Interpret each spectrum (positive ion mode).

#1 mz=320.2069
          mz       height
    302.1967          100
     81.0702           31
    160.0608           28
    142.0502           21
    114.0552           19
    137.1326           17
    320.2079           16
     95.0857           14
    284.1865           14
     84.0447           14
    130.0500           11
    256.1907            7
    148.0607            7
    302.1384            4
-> C15H30NO6+; most likely C15H29NO6 as [M+H]+. No structure assigned. (p = 0.97). Retention time: 3.0 min.
Annotated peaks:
- 320.2079 precursor
- 302.1967 C15H28NO5+ (loss of H2O)
- 284.1865 C15H26NO4+ (loss of 2 H2O)
- 256.1907 C14H26NO3+ (loss of CH2O2 + H2O)
- 160.0608 C6H10NO4+ (loss of C9H20O2)
- 148.0607 C5H10NO4+ (loss of C10H20O2)
- 137.1326 C10H17+ (loss of C5H13NO6)
- 114.0552 C5H8NO2+
- 95.0857 C7H11+
- 84.0447 C4H6NO+
- 81.0702 C6H9+

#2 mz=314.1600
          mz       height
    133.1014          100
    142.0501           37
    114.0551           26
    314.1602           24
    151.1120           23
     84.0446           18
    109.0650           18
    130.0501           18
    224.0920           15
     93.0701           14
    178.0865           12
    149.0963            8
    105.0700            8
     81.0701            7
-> The ion is C15H24NO6+. Likely class: Carboxylic acids and derivatives. (p = 1.00). Retention time: 3.0 min.
Annotated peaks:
- 314.1602 precursor
- 224.0920 C11H14NO4+ (loss of C4H10O2)
- 178.0865 C10H12NO2+ (loss of C5H12O4)
- 151.1120 C10H15O+ (loss of C5H9NO5)
- 149.0963 C10H13O+ (loss of C5H11NO5)
- 133.1014 C10H13+ (loss of C5H11NO6)
- 114.0551 C5H8NO2+
- 109.0650 C7H9O+
- 105.0700 C8H9+
- 93.0701 C7H9+
- 84.0446 C4H6NO+
- 81.0701 C6H9+

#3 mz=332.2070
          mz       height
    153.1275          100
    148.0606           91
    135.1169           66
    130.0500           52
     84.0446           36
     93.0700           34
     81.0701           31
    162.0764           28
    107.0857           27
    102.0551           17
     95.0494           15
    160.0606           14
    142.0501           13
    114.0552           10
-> C16H30NO6+; most likely C16H29NO6 as [M+H]+. No structure assigned. (p = 0.93). Retention time: 3.1 min.
Annotated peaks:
- 162.0764 C6H12NO4+ (loss of C10H18O2)
- 160.0606 C6H10NO4+ (loss of C10H20O2)
- 153.1275 C10H17O+ (loss of C6H13NO5)
- 148.0606 C5H10NO4+ (loss of C11H20O2)
- 135.1169 C10H15+ (loss of C6H15NO6)
- 114.0552 C5H8NO2+
- 107.0857 C8H11+
- 102.0551 C4H8NO2+
- 95.0494 C6H7O+
- 93.0700 C7H9+
- 84.0446 C4H6NO+
- 81.0701 C6H9+

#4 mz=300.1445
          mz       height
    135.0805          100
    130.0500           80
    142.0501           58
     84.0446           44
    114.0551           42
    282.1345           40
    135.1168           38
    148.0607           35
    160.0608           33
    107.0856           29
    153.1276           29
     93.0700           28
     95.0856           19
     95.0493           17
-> The ion is C14H22NO6+. Likely class: Carboxylic acids and derivatives. (p = 1.00). Retention time: 3.1 min.
Annotated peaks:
- 282.1345 C14H20NO5+ (loss of H2O)
- 160.0608 C6H10NO4+ (loss of C8H12O2)
- 153.1276 C10H17O+ (loss of C4H5NO5)
- 148.0607 C5H10NO4+ (loss of C9H12O2)
- 135.1168 C10H15+ (loss of C4H7NO6)
- 135.0805 C9H11O+ (loss of C5H11NO5)
- 114.0551 C5H8NO2+ (loss of C9H14O4)
- 107.0856 C8H11+ (loss of C6H11NO6)
- 95.0856 C7H11+
- 95.0493 C6H7O+
- 93.0700 C7H9+
- 84.0446 C4H6NO+

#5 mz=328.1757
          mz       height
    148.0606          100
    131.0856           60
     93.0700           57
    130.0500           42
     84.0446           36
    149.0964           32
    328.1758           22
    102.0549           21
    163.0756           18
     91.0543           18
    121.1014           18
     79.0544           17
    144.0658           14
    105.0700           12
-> The ion is C16H26NO6+. (p = 1.00). Retention time: 3.1 min.
Annotated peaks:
- 328.1758 precursor
- 163.0756 C10H11O2+ (loss of C6H15NO4)
- 149.0964 C10H13O+ (loss of C6H13NO5)
- 148.0606 C5H10NO4+ (loss of C11H16O2)
- 144.0658 C6H10NO3+ (loss of C10H16O3)
- 131.0856 C10H11+ (loss of C6H15NO6)
- 121.1014 C9H13+
- 105.0700 C8H9+
- 102.0549 C4H8NO2+
- 93.0700 C7H9+
- 91.0543 C7H7+
- 84.0446 C4H6NO+
- 79.0544 C6H7+

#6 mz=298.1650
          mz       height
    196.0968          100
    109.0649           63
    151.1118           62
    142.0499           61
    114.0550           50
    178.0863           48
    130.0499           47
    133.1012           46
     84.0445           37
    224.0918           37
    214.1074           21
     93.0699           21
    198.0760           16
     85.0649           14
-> The ion is C15H24NO5+. Likely class: Carboxylic acids and derivatives. (p = 1.00). Retention time: 3.2 min.
Annotated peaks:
- 224.0918 C11H14NO4+ (loss of C4H10O)
- 214.1074 C10H16NO4+ (loss of C5H8O)
- 198.0760 C9H12NO4+ (loss of C6H12O)
- 196.0968 C10H14NO3+ (loss of C5H10O2)
- 178.0863 C10H12NO2+ (loss of C5H12O3)
- 151.1118 C10H15O+ (loss of C5H9NO4)
- 133.1012 C10H13+ (loss of C5H11NO5)
- 114.0550 C5H8NO2+ (loss of C10H16O3)
- 109.0649 C7H9O+ (loss of C8H15NO4)
- 93.0699 C7H9+
- 85.0649 C5H9O+
- 84.0445 C4H6NO+

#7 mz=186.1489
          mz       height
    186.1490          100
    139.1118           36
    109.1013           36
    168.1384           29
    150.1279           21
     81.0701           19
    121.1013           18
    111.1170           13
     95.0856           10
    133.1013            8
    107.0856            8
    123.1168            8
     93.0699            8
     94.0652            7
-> The ion is C10H20NO2+. (p = 1.00). Retention time: 3.2 min.
Annotated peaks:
- 186.1490 precursor
- 168.1384 C10H18NO+ (loss of H2O)
- 150.1279 C10H16N+ (loss of 2 H2O)
- 139.1118 C9H15O+ (loss of CH5NO)
- 133.1013 C10H13+ (loss of 2 H2O + NH3)
- 123.1168 C9H15+ (loss of CH5NO2)
- 121.1013 C9H13+ (loss of CH7NO2)
- 111.1170 C8H15+ (loss of C2H5NO2)
- 109.1013 C8H13+ (loss of C2H7NO2)
- 107.0856 C8H11+ (loss of C2H9NO2)
- 95.0856 C7H11+ (loss of C3H9NO2)
- 94.0652 C6H8N+ (loss of C4H12O2)
- 93.0699 C7H9+ (loss of C3H11NO2)
- 81.0701 C6H9+ (loss of C4H11NO2)

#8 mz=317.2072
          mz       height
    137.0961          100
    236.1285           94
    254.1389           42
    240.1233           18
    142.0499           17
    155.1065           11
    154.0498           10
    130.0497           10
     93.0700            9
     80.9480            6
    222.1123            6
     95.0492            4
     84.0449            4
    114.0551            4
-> Formula C15H28N2O5 ([M+H]+), rings plus double bonds: 3. No structure assigned. Retention time: 3.2 min.
Annotated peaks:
- 254.1389 C13H20NO4+ (loss of C2H9NO)
- 240.1233 C12H18NO4+ (loss of C3H11NO)
- 236.1285 C13H18NO3+ (loss of C2H11NO2)
- 222.1123 C12H16NO3+ (loss of C3H13NO2)
- 155.1065 C9H15O2+ (loss of C6H14N2O3)
- 154.0498 C7H8NO3+ (loss of C8H21NO2)
- 137.0961 C9H13O+ (loss of C6H16N2O4)
- 95.0492 C6H7O+
- 93.0700 C7H9+
- 84.0449 C4H6NO+

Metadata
Instrument: Q Exactive
This injection: method: Q Exactive LC-MS; run type: standard; material: L-NGG
Study: 220420 PlumesBlooms EnvMetabOrbi
Keywords: Ocean
